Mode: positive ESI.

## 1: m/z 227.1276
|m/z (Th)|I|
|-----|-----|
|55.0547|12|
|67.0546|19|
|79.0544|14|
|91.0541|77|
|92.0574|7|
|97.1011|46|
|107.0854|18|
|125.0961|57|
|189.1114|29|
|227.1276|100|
Ion formula C12H19O4+; adduct and structure open. Estimated probability 0.99. It comes off at 5.0 min.
Peak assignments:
- m/z 55.0547 C4H7+ (C8H12O4 lost)
- m/z 67.0546 C5H7+ (C7H12O4 lost)
- m/z 79.0544 C6H7+ (C6H12O4 lost)
- m/z 91.0541 C7H7+ (C5H12O4 lost)
- m/z 97.1011 C7H13+ (C5H6O4 lost)
- m/z 107.0854 C8H11+ (C4H8O4 lost)
- m/z 125.0961 C8H13O+ (C4H6O3 lost)
- m/z 189.1114 C9H17O4+ (C3H2 lost)
- m/z 227.1276 C12H19O4+ precursor

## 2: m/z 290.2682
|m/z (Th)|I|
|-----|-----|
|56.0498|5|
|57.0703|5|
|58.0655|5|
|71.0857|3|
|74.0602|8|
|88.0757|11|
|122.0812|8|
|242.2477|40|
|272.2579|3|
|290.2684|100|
Ion C16H36NO3+, likely [M+H]+ of C16H35NO3; structure open. Class: Organonitrogen compounds. Estimated probability 0.90. It comes off at 5.1 min.
Chance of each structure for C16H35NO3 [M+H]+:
- N,N-bis(2-hydroxyethyl)dodecan-1-amine oxide, CCCCCCCCCCCC[N+]([O-])(CCO)CCO, p=0.49
- none of these, p=0.51
Peak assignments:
- m/z 56.0498 C3H6N+
- m/z 57.0703 C4H9+
- m/z 58.0655 C3H8N+
- m/z 71.0857 C5H11+
- m/z 74.0602 C3H8NO+
- m/z 88.0757 C4H10NO+
- m/z 122.0812 C4H12NO3+ (C12H24 lost)
- m/z 242.2477 C15H32NO+ (CH4O2 lost)
- m/z 272.2579 C16H34NO2+ (H2O lost)
- m/z 290.2684 C16H36NO3+ precursor

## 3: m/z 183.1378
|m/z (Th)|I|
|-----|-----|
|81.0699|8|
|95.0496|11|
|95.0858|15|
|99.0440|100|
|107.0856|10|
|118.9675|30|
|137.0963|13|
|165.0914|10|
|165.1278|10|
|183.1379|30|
Ion formula C11H19O2+; adduct and structure open. Estimated probability 1.00. It comes off at 5.1 min.
Peak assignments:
- m/z 81.0699 C6H9+ (C5H10O2 lost)
- m/z 95.0496 C6H7O+ (C5H12O lost)
- m/z 95.0858 C7H11+ (C4H8O2 lost)
- m/z 99.0440 C5H7O2+ (C6H12 lost)
- m/z 107.0856 C8H11+ (C3H8O2 lost)
- m/z 137.0963 C9H13O+ (C2H6O lost)
- m/z 165.1278 C11H17O+ (H2O lost)
- m/z 183.1379 C11H19O2+ precursor

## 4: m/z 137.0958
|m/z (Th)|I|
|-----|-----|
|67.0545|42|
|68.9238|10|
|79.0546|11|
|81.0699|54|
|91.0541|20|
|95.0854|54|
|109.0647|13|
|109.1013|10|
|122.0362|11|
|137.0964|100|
Ion formula C9H13O+; adduct and structure open. Estimated probability 1.00. It comes off at 5.2 min.
Chance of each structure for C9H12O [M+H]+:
- 4-Ethyl-2-methylphenol, CCc1ccc(O)c(C)c1, p=0.05
- 2-Ethyl-6-methylphenol, CCc1cccc(C)c1O, p=0.04
- Cc1ccc(C(C)O)cc1, p=0.04
- 2-Ethyl-4-methylphenol, CCc1cc(C)ccc1O, p=0.03
- none of these, p=0.84
Peak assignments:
- m/z 67.0545 C5H7+ (C4H6O lost)
- m/z 79.0546 C6H7+ (C3H6O lost)
- m/z 81.0699 C6H9+ (C3H4O lost)
- m/z 91.0541 C7H7+ (C2H6O lost)
- m/z 95.0854 C7H11+ (C2H2O lost)
- m/z 109.0647 C7H9O+ (C2H4 lost)
- m/z 109.1013 C8H13+ (CO lost)
- m/z 137.0964 C9H13O+ precursor

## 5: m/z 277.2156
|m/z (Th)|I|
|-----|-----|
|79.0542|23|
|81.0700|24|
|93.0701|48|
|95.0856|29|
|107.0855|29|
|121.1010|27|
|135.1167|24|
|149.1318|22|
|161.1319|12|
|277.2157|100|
Ion formula C18H29O2+; adduct and structure open. Class: Fatty Acyls. Estimated probability 1.00. It comes off at 5.4 min.
Peak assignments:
- m/z 79.0542 C6H7+ (C12H22O2 lost)
- m/z 81.0700 C6H9+ (C12H20O2 lost)
- m/z 93.0701 C7H9+ (C11H20O2 lost)
- m/z 95.0856 C7H11+ (C11H18O2 lost)
- m/z 107.0855 C8H11+ (C10H18O2 lost)
- m/z 121.1010 C9H13+ (C9H16O2 lost)
- m/z 135.1167 C10H15+ (C8H14O2 lost)
- m/z 149.1318 C11H17+ (C7H12O2 lost)
- m/z 161.1319 C12H17+ (C6H12O2 lost)
- m/z 277.2157 C18H29O2+ precursor

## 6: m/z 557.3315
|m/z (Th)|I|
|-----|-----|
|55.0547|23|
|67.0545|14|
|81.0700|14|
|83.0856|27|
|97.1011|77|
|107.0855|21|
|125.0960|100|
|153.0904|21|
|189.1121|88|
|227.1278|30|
Ion formula C29H49O10+; adduct and structure open. Estimated probability 0.91. It comes off at 5.5 min.
Peak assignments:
- m/z 55.0547 C4H7+
- m/z 67.0545 C5H7+
- m/z 81.0700 C6H9+
- m/z 83.0856 C6H11+
- m/z 97.1011 C7H13+
- m/z 107.0855 C8H11+
- m/z 125.0960 C8H13O+
- m/z 153.0904 C9H13O2+
- m/z 189.1121 C9H17O4+
- m/z 227.1278 C12H19O4+

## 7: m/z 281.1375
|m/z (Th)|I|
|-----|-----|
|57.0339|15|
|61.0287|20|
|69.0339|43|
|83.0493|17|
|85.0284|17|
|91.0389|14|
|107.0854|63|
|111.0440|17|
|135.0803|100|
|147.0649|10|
Ion formula C15H21O5+; adduct and structure open. Estimated probability 1.00. It comes off at 5.5 min.
Chance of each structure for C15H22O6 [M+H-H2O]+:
- Cc1ccc(C2OC(CO)C(O)C(C(O)CO)O2)cc1C, p=0.27
- Cc1ccc(C2OCC(O)C(C(O)C(O)CO)O2)cc1C, p=0.09
- Cc1ccc(C2OCC(O)C(C(O)C(O)CO)O2)c(C)c1, p=0.07
- none of these, p=0.57
Peak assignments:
- m/z 57.0339 C3H5O+
- m/z 61.0287 C2H5O2+
- m/z 69.0339 C4H5O+
- m/z 83.0493 C5H7O+ (C10H14O4 lost)
- m/z 85.0284 C4H5O2+ (C11H16O3 lost)
- m/z 91.0389 C3H7O3+ (C12H14O2 lost)
- m/z 107.0854 C8H11+ (C7H10O5 lost)
- m/z 111.0440 C6H7O2+ (C9H14O3 lost)
- m/z 135.0803 C9H11O+ (C6H10O4 lost)
- m/z 147.0649 C6H11O4+ (C9H10O lost)

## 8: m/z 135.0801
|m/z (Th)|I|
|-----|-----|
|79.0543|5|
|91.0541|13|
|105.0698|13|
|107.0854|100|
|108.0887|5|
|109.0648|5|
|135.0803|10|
Ion formula C9H11O+; adduct and structure open. Class: Benzene and substituted derivatives. Estimated probability 1.00. It comes off at 5.5 min.
Peak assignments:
- m/z 79.0543 C6H7+ (C3H4O lost)
- m/z 91.0541 C7H7+ (C2H4O lost)
- m/z 105.0698 C8H9+ (CH2O lost)
- m/z 107.0854 C8H11+ (CO lost)
- m/z 109.0648 C7H9O+ (C2H2 lost)
- m/z 135.0803 C9H11O+ precursor

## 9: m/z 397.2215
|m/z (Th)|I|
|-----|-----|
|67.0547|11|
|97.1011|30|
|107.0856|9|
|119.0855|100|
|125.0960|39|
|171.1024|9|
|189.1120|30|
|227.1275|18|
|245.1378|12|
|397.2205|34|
Best ion formula, uncertain: C21H33O7+. This ion alone may not settle the call. Estimated probability 0.78. It comes off at 5.6 min.
Peak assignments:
- m/z 67.0547 C5H7+
- m/z 97.1011 C7H13+
- m/z 107.0856 C8H11+
- m/z 119.0855 C9H11+
- m/z 125.0960 C8H13O+
- m/z 171.1024 C9H15O3+
- m/z 189.1120 C9H17O4+
- m/z 227.1275 C12H19O4+ (C9H14O3 lost)
- m/z 245.1378 C12H21O5+ (C9H12O2 lost)
- m/z 397.2205 C21H33O7+ precursor

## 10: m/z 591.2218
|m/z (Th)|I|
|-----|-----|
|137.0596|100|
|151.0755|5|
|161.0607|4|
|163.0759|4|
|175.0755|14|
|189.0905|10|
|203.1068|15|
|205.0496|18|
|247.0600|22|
No confident match or formula. It comes off at 5.6 min.

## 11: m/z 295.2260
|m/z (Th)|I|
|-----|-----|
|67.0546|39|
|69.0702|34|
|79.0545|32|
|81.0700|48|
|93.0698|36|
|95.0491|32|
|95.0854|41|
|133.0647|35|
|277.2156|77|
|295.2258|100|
Ion formula C18H31O3+; adduct and structure open. Estimated probability 1.00. It comes off at 5.6 min.
Peak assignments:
- m/z 67.0546 C5H7+
- m/z 69.0702 C5H9+
- m/z 79.0545 C6H7+
- m/z 81.0700 C6H9+
- m/z 93.0698 C7H9+
- m/z 95.0491 C6H7O+
- m/z 95.0854 C7H11+
- m/z 133.0647 C9H9O+ (C9H22O2 lost)
- m/z 277.2156 C18H29O2+ (H2O lost)
- m/z 295.2258 C18H31O3+ precursor

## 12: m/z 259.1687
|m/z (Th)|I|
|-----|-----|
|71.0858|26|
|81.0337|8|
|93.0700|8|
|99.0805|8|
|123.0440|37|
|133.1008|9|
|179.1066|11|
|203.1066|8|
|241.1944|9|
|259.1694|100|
Ion formula C17H23O2+; adduct and structure open. Estimated probability 0.98. It comes off at 5.6 min.
Peak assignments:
- m/z 71.0858 C5H11+ (C12H12O2 lost)
- m/z 81.0337 C5H5O+ (C12H18O lost)
- m/z 93.0700 C7H9+ (C10H14O2 lost)
- m/z 99.0805 C6H11O+ (C11H12O lost)
- m/z 123.0440 C7H7O2+ (C10H16 lost)
- m/z 133.1008 C10H13+ (C7H10O2 lost)
- m/z 179.1066 C11H15O2+ (C6H8 lost)
- m/z 203.1066 C13H15O2+ (C4H8 lost)
- m/z 259.1694 C17H23O2+ precursor

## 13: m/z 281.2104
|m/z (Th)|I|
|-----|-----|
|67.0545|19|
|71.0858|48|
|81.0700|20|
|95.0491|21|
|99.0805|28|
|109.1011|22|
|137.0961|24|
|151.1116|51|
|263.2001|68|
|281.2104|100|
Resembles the [M+H]+ spectrum of FA 18:3;O (m/z 295.2268); the precursor differs by -CH2. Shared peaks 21, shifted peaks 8. Ion C17H29O3+, neutral C17H28O3. Most simply one CH2 fewer (demethylated form or lower homolog), position undetermined. The scaffold is a hypothesis. It comes off at 5.6 min.
Peak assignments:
- m/z 67.0545 C5H7+
- m/z 71.0858 C5H11+
- m/z 81.0700 C6H9+
- m/z 95.0491 C6H7O+ (C11H22O2 lost)
- m/z 99.0805 C6H11O+ (C11H18O2 lost)
- m/z 109.1011 C8H13+ (C9H16O3 lost)
- m/z 137.0961 C9H13O+ (C8H16O2 lost)
- m/z 151.1116 C10H15O+ (C7H14O2 lost)
- m/z 263.2001 C17H27O2+ (H2O lost)
- m/z 281.2104 C17H29O3+ precursor

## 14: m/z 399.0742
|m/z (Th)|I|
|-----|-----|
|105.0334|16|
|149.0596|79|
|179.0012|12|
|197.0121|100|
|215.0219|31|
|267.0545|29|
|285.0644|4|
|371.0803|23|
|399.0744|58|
Not annotated. It comes off at 5.8 min.

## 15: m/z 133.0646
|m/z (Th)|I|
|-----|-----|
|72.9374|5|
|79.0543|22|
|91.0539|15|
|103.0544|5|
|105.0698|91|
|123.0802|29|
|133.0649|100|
Ion formula C9H9O+; adduct and structure open. Estimated probability 1.00. It comes off at 5.9 min.
Peak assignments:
- m/z 79.0543 C6H7+ (C3H2O lost)
- m/z 91.0539 C7H7+ (C2H2O lost)
- m/z 103.0544 C8H7+ (CH2O lost)
- m/z 105.0698 C8H9+ (CO lost)
- m/z 133.0649 C9H9O+ precursor

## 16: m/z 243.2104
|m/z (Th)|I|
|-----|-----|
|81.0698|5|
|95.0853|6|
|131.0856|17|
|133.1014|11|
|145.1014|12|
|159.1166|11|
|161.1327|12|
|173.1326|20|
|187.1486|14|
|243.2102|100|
Ion formula C18H27+; adduct and structure open. Estimated probability 1.00. It comes off at 5.9 min.
Peak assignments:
- m/z 81.0698 C6H9+ (C12H18 lost)
- m/z 95.0853 C7H11+ (C11H16 lost)
- m/z 131.0856 C10H11+ (C8H16 lost)
- m/z 133.1014 C10H13+ (C8H14 lost)
- m/z 145.1014 C11H13+ (C7H14 lost)
- m/z 159.1166 C12H15+ (C6H12 lost)
- m/z 161.1327 C12H17+ (C6H10 lost)
- m/z 173.1326 C13H17+ (C5H10 lost)
- m/z 187.1486 C14H19+ (C4H8 lost)
- m/z 243.2102 C18H27+ precursor

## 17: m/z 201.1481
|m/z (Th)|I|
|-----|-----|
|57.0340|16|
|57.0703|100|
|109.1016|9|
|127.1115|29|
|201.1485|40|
Ion formula C11H21O3+; adduct and structure open. Estimated probability 1.00. It comes off at 5.9 min.
Peak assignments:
- m/z 57.0340 C3H5O+ (C8H16O2 lost)
- m/z 57.0703 C4H9+ (C7H12O3 lost)
- m/z 109.1016 C8H13+ (C3H8O3 lost)
- m/z 127.1115 C8H15O+ (C3H6O2 lost)
- m/z 201.1485 C11H21O3+ precursor

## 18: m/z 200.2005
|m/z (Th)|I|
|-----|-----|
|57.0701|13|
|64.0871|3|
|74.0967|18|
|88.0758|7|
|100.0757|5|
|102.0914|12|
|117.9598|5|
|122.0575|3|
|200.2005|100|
Ion C12H26NO+, likely [M+H]+ of C12H25NO; structure open. Class: Fatty Acyls. Estimated probability 0.96. It comes off at 5.9 min.
Chance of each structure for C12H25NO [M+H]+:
- N,N-diethyloctanamide, CCCCCCCC(=O)N(CC)CC, p=0.09
- Dodecanamide, CCCCCCCCCCCC(N)=O, p=0.07
- none of these, p=0.84
Peak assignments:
- m/z 57.0701 C4H9+ (C8H17NO lost)
- m/z 74.0967 C4H12N+ (C8H14O lost)
- m/z 88.0758 C4H10NO+ (C8H16 lost)
- m/z 100.0757 C5H10NO+ (C7H16 lost)
- m/z 102.0914 C5H12NO+ (C7H14 lost)
- m/z 200.2005 C12H26NO+ precursor

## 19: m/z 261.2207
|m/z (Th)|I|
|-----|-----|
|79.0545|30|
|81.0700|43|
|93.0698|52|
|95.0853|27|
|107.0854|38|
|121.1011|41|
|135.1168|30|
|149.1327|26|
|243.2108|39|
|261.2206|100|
Ion formula C18H29O+; adduct and structure open. Estimated probability 1.00. It comes off at 6.0 min.
Peak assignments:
- m/z 79.0545 C6H7+ (C12H22O lost)
- m/z 81.0700 C6H9+ (C12H20O lost)
- m/z 93.0698 C7H9+ (C11H20O lost)
- m/z 95.0853 C7H11+ (C11H18O lost)
- m/z 107.0854 C8H11+ (C10H18O lost)
- m/z 121.1011 C9H13+ (C9H16O lost)
- m/z 135.1168 C10H15+ (C8H14O lost)
- m/z 149.1327 C11H17+ (C7H12O lost)
- m/z 243.2108 C18H27+ (H2O lost)
- m/z 261.2206 C18H29O+ precursor

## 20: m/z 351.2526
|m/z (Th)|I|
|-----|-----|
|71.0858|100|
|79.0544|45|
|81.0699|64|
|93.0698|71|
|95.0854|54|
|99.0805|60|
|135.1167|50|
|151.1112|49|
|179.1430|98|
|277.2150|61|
Ion formula C21H35O4+; adduct and structure open. Estimated probability 1.00. It comes off at 6.0 min.
Peak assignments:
- m/z 71.0858 C5H11+
- m/z 79.0544 C6H7+
- m/z 81.0699 C6H9+
- m/z 93.0698 C7H9+
- m/z 95.0854 C7H11+
- m/z 99.0805 C6H11O+
- m/z 135.1167 C10H15+
- m/z 151.1112 C10H15O+
- m/z 179.1430 C12H19O+ (C9H16O3 lost)

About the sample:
Organism or sample type: Homo sapiens
Instrument: Q Exactive
This injection: treatment: sleep restriction/sleep loss; material: stool; method: C18 reverse phase, positive mode, Q Exactive; extract: ethanol-water (9:1); time: visit 1
Title: ONR Primary - Stool
Tags: metabolomics, GNPS, Humans, Sleep
